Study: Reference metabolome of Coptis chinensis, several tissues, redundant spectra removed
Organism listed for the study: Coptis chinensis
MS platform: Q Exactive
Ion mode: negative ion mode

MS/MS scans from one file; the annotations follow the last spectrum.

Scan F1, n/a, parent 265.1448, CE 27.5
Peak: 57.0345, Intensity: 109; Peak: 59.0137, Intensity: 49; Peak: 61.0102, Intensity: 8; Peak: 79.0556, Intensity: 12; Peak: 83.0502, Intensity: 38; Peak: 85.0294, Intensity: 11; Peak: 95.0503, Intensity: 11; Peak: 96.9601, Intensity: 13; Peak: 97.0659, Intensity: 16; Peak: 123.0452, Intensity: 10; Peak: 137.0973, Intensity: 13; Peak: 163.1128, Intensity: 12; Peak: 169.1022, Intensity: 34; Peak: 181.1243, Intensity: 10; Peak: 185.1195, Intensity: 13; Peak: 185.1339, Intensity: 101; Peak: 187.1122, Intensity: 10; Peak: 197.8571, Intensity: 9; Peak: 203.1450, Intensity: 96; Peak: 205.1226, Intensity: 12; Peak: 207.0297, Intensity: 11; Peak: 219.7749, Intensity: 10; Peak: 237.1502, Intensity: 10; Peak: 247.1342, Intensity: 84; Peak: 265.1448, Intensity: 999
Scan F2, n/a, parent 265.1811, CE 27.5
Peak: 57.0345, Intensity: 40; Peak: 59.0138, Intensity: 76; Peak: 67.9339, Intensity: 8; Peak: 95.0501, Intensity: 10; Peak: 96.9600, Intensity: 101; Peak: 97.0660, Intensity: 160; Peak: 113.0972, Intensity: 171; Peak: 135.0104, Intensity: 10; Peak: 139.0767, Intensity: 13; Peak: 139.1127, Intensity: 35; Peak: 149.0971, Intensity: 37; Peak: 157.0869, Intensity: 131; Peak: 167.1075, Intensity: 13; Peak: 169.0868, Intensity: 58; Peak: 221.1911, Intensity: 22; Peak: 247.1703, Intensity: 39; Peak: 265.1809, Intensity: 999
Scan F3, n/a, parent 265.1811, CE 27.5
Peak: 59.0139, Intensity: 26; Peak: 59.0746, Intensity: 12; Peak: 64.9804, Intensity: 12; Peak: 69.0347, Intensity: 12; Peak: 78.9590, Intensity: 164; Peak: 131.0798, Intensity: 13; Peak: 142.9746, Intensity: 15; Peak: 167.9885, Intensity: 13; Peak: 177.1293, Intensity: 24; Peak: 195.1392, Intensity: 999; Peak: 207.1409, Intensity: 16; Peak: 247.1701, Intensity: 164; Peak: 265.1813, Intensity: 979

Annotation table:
F1 (265.1448): Peaks explained: 185.1339 C14H17-, 57.0345 C3H5O-. Ion formula C15H21O4-; adduct and structure open. Confidence 1.00.
F2 (265.1811): Ion formula C16H25O3-; adduct and structure open. Class: Fatty Acyls.
F3 (265.1811): Assigned ions: 247.1701 C16H23O2-, 195.1392 C12H19O2-. Ion formula C16H25O3-; adduct and structure open. Confidence 0.99.
